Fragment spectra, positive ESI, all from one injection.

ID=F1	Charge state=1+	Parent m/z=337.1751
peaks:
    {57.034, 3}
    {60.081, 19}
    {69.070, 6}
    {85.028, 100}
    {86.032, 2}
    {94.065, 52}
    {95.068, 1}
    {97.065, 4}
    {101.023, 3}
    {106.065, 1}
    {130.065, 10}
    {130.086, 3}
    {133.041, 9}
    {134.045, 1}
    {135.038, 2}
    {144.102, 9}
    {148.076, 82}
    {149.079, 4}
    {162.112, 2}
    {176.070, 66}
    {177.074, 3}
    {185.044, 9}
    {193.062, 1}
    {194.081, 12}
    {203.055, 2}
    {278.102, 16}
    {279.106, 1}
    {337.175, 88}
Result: C17H25N2O5+; most likely C17H24N2O5 as [M+H]+. No structure assigned. Confidence 0.90. RT 2.6 min.
Candidates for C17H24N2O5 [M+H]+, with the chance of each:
- 22% C[N+](C)(C)CC(CC(=O)[O-])OC(=O)CCC(=O)Nc1ccccc1 (in silico)
- 78% none of these
Annotated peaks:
- 60.081 = C3H10N+
- 69.070 = C5H9+
- 85.028 = C4H5O2+
- 94.065 = C6H8N+
- 97.065 = C6H9O+
- 130.065 = C9H8N+
- 144.102 = C7H14NO2+
- 148.076 = C9H10NO+
- 176.070 = C10H10NO2+
- 185.044 = C8H9O5+
- 194.081 = C10H12NO3+
- 278.102 = C14H16NO5+ loss of C3H9N
- 337.175 = C17H25N2O5+ (precursor)

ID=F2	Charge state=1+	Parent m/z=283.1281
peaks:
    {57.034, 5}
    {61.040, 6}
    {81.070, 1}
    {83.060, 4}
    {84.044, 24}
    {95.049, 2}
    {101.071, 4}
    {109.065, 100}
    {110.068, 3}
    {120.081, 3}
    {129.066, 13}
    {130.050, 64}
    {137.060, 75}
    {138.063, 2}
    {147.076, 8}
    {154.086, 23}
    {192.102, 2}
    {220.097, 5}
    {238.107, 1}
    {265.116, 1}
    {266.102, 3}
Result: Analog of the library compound (CC=CC=CC(=O)NC(CCC(N)=O)C(=O)O); mass difference +42.0106, +C2H2O. That gives C13H18N2O5 ([M+H]+). The link is tentative. RT 2.5 min.
Annotated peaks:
- 57.034 = C3H5O+
- 81.070 = C6H9+
- 83.060 = C4H7N2+
- 84.044 = C4H6NO+
- 95.049 = C6H7O+
- 101.071 = C4H9N2O+
- 109.065 = C7H9O+
- 129.066 = C5H9N2O2+
- 130.050 = C5H8NO3+
- 137.060 = C8H9O2+
- 147.076 = C5H11N2O3+
- 154.086 = C8H12NO2+
- 238.107 = C12H16NO4+ loss of CH3NO
- 266.102 = C13H16NO5+ loss of NH3

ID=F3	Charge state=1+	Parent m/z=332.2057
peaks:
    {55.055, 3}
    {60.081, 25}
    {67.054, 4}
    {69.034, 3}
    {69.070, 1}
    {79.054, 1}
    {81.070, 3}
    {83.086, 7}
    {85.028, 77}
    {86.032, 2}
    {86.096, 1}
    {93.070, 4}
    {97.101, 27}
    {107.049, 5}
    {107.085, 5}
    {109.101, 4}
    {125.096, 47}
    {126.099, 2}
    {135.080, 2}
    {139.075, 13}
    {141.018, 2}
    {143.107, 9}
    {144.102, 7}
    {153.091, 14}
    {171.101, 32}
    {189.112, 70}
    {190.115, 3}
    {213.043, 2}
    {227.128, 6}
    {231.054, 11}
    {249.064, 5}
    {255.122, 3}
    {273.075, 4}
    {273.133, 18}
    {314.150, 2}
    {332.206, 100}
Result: Lipid: CAR 9:1;O2 (C16H29NO6, [M+H]+). The places of the oxygens and of any double bond are not determined. RT 2.6 min.
Annotated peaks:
- 55.055 = C4H7+
- 60.081 = C3H10N+
- 67.054 = C5H7+
- 83.086 = C6H11+
- 85.028 = C4H5O2+
- 93.070 = C7H9+
- 97.101 = C7H13+
- 107.049 = C7H7O+
- 107.085 = C8H11+
- 109.101 = C8H13+
- 125.096 = C8H13O+
- 139.075 = C8H11O2+
- 143.107 = C8H15O2+
- 144.102 = C7H14NO2+
- 153.091 = C9H13O2+
- 171.101 = C9H15O3+
- 189.112 = C9H17O4+
- 227.128 = C12H19O4+
- 273.133 = C13H21O6+ loss of C3H9N
- 332.206 = C16H30NO6+ (precursor)

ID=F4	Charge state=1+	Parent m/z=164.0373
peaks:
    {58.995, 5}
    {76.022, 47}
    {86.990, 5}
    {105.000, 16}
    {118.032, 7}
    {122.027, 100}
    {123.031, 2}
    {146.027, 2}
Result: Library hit: N-acetyl-l-cysteine; C5H9NO3S; [M+H]+; OC(=O)C(CS)NC(C)=O. Belongs to Carboxylic acids and derivatives. RT 2.5 min.
Annotated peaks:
- 58.995 = C2H3S+
- 76.022 = C2H6NS+ loss of C3H4O3
- 86.990 = C3H3OS+ loss of C2H7NO2
- 105.000 = C3H5O2S+ loss of C2H5NO
- 118.032 = C4H8NOS+ loss of CH2O2
- 122.027 = C3H8NO2S+ loss of C2H2O
- 146.027 = C5H8NO2S+ loss of H2O

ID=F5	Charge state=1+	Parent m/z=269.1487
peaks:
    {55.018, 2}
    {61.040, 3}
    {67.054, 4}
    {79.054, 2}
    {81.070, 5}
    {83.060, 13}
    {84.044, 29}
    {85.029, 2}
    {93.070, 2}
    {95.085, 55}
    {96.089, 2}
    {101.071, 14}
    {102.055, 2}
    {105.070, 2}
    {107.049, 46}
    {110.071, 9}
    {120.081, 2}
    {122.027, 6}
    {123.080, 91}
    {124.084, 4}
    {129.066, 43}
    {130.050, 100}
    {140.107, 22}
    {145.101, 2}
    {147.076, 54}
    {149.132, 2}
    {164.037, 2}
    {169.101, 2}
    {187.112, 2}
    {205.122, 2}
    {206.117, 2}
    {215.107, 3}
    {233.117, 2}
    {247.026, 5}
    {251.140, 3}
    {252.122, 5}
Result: C13H21N2O4+; most likely C13H20N2O4 as [M+H]+. No structure assigned. Likely class: Carboxylic acids and derivatives. Confidence 0.92. RT 2.6 min.
Annotated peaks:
- 67.054 = C5H7+
- 81.070 = C6H9+
- 83.060 = C4H7N2+
- 84.044 = C4H6NO+
- 95.085 = C7H11+
- 101.071 = C4H9N2O+
- 107.049 = C7H7O+
- 123.080 = C8H11O+
- 129.066 = C5H9N2O2+
- 130.050 = C5H8NO3+
- 140.107 = C8H14NO+
- 147.076 = C5H11N2O3+
- 252.122 = C13H18NO4+ loss of NH3

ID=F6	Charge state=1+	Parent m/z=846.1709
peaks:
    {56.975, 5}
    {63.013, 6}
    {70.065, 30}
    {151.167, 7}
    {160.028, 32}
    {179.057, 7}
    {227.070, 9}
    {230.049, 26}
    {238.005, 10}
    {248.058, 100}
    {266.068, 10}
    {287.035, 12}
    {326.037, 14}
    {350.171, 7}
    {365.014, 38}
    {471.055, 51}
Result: No annotation. RT 2.6 min.

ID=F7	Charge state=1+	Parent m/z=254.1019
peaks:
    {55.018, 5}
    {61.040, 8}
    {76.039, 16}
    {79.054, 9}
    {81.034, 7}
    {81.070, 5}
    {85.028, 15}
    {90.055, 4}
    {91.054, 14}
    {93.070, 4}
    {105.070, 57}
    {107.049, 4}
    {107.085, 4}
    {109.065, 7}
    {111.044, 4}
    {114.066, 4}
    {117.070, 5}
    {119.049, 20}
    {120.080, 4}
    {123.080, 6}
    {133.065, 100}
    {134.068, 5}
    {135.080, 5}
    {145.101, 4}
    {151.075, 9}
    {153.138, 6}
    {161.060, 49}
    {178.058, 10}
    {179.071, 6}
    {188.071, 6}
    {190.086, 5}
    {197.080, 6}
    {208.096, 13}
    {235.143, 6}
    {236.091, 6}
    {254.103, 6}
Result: C12H16NO5+; most likely C12H15NO5 as [M+H]+. No structure assigned. Likely class: Carboxylic acids and derivatives. Confidence 0.81. RT 2.5 min.
Annotated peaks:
- 55.018 = C3H3O+
- 76.039 = C2H6NO2+
- 79.054 = C6H7+
- 81.034 = C5H5O+
- 81.070 = C6H9+
- 85.028 = C4H5O2+
- 91.054 = C7H7+
- 93.070 = C7H9+
- 105.070 = C8H9+
- 107.085 = C8H11+
- 109.065 = C7H9O+
- 117.070 = C9H9+
- 119.049 = C8H7O+
- 120.080 = C8H10N+
- 123.080 = C8H11O+
- 133.065 = C9H9O+
- 135.080 = C9H11O+
- 151.075 = C9H11O2+
- 161.060 = C10H9O2+ loss of C2H7NO3
- 188.071 = C11H10NO2+ loss of CH6O3
- 190.086 = C11H12NO2+ loss of CH2O2 + H2O
- 197.080 = C10H13O4+ loss of C2H3NO
- 208.096 = C11H14NO3+ loss of CH2O2
- 236.091 = C12H14NO4+ loss of H2O
- 254.103 = C12H16NO5+ (precursor)

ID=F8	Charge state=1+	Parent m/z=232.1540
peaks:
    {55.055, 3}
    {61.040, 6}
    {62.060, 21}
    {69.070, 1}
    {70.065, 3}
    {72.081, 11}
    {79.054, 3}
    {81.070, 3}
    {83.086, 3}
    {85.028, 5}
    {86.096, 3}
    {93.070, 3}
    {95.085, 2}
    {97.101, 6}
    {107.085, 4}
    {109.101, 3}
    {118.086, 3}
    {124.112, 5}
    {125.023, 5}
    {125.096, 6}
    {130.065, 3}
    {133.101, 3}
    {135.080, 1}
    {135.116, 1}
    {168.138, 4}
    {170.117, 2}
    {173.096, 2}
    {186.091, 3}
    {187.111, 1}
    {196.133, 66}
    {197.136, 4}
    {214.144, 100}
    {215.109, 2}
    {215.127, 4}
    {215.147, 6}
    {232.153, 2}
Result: Ion formula C11H22NO4+; adduct and structure open. Likely class: Hydroxy acids and derivatives. Confidence 1.00. RT 2.6 min.
Annotated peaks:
- 62.060 = C2H8NO+
- 72.081 = C4H10N+
- 85.028 = C4H5O2+
- 97.101 = C7H13+
- 107.085 = C8H11+
- 124.112 = C8H14N+
- 125.023 = C6H5O3+
- 125.096 = C8H13O+
- 196.133 = C11H18NO2+ loss of 2 H2O
- 214.144 = C11H20NO3+ loss of H2O
- 215.127 = C11H19O4+ loss of NH3
- 232.153 = C11H22NO4+ (precursor)

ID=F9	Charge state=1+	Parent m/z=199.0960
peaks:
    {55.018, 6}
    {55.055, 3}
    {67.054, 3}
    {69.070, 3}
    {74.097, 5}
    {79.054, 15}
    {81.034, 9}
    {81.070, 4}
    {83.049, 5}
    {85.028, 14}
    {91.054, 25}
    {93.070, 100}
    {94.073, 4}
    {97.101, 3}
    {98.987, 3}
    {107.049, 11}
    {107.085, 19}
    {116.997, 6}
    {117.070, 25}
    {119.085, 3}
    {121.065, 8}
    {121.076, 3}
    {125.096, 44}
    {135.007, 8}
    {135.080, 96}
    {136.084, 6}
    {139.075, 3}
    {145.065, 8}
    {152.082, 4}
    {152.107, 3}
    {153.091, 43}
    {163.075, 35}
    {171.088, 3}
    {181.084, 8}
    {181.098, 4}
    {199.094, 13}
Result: Ion formula C10H15O4+; adduct and structure open. Confidence 1.00. RT 2.7 min.
Annotated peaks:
- 55.018 = C3H3O+
- 79.054 = C6H7+
- 81.034 = C5H5O+
- 83.049 = C5H7O+
- 85.028 = C4H5O2+
- 91.054 = C7H7+
- 93.070 = C7H9+
- 107.049 = C7H7O+ loss of C3H8O3
- 107.085 = C8H11+ loss of C2H4O4
- 117.070 = C9H9+ loss of CH6O4
- 121.065 = C8H9O+ loss of C2H6O3
- 125.096 = C8H13O+ loss of C2H2O3
- 135.080 = C9H11O+ loss of CH2O2 + H2O
- 145.065 = C10H9O+ loss of 3 H2O
- 153.091 = C9H13O2+ loss of CH2O2
- 163.075 = C10H11O2+ loss of 2 H2O
- 199.094 = C10H15O4+ (precursor)

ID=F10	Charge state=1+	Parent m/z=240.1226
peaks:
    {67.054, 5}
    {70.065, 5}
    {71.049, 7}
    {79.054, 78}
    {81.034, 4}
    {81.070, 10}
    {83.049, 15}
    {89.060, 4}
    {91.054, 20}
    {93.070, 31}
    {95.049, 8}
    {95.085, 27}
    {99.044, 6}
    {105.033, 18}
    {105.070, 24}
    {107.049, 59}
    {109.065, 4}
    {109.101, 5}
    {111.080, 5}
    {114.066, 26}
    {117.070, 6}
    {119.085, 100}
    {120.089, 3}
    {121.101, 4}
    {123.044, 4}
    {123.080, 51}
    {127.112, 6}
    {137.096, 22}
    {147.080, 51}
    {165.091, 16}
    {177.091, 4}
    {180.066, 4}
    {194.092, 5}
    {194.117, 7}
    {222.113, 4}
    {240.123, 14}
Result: Ion formula C12H18NO4+; adduct and structure open. Likely class: Carboxylic acids and derivatives. Confidence 1.00. RT 2.5 min.
Annotated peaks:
- 67.054 = C5H7+
- 70.065 = C4H8N+
- 71.049 = C4H7O+
- 79.054 = C6H7+
- 81.070 = C6H9+
- 83.049 = C5H7O+
- 91.054 = C7H7+
- 93.070 = C7H9+
- 95.049 = C6H7O+
- 95.085 = C7H11+
- 99.044 = C5H7O2+
- 105.033 = C7H5O+
- 105.070 = C8H9+
- 107.049 = C7H7O+
- 109.101 = C8H13+
- 111.080 = C7H11O+
- 117.070 = C9H9+
- 119.085 = C9H11+
- 123.080 = C8H11O+
- 127.112 = C8H15O+
- 137.096 = C9H13O+
- 147.080 = C10H11O+ loss of C2H7NO3
- 165.091 = C10H13O2+ loss of C2H5NO2
- 180.066 = C9H10NO3+ loss of C3H8O
- 194.117 = C11H16NO2+ loss of CH2O2
- 240.123 = C12H18NO4+ (precursor)

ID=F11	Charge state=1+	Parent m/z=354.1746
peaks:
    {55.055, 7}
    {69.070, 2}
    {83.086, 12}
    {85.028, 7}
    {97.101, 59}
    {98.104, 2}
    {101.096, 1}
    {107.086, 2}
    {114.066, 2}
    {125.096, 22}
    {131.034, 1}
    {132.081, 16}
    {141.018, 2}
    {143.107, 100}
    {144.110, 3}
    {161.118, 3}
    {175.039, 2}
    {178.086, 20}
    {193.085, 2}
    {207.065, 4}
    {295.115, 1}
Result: C14H28NO9+; most likely C14H24O9 as [M+NH4]+. No structure assigned. Confidence 0.99. RT 2.7 min.
Annotated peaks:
- 55.055 = C4H7+
- 83.086 = C6H11+
- 85.028 = C4H5O2+
- 97.101 = C7H13+
- 125.096 = C8H13O+
- 143.107 = C8H15O2+
- 178.086 = C10H12NO2+

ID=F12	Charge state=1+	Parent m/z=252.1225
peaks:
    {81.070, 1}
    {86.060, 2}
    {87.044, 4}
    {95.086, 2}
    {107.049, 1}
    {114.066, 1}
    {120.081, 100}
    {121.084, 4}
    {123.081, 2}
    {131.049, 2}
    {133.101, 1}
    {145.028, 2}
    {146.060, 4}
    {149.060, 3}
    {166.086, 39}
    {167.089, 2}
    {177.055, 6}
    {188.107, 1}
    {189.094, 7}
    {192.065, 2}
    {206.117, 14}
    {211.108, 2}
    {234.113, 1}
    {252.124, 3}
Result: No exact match. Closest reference: 3-hydroxypentanoyl phenylalanine, CCC(O)CC(=O)NC(Cc1ccccc1)C(=O)O ([M+H]+ 266.1387), shifted by -14.0157 (-CH2). That gives C13H17NO4 ([M+H]+). Probably one CH2 fewer (demethylated form or lower homolog); the site is not known. The link is tentative. RT 2.6 min.
Annotated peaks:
- 87.044 = C4H7O2+
- 107.049 = C7H7O+
- 120.081 = C8H10N+
- 131.049 = C9H7O+
- 146.060 = C9H8NO+
- 149.060 = C9H9O2+
- 166.086 = C9H12NO2+ loss of C4H6O2
- 188.107 = C12H14NO+ loss of CH2O2 + H2O
- 192.065 = C10H10NO3+ loss of C3H8O
- 206.117 = C12H16NO2+ loss of CH2O2
- 252.124 = C13H18NO4+ (precursor)

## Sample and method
Source: Homo sapiens
MS platform: Q Exactive
Preparation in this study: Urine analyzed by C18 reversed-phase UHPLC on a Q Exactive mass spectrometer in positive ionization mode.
Sample: clinical group: type 1 diabetes; material: urine; method: C18 RP-UHPLC positive mode, Q Exactive
Project: SEED Grants - - Urine
Keywords: GNPS, Urine, SEED Grants, Metabolomics
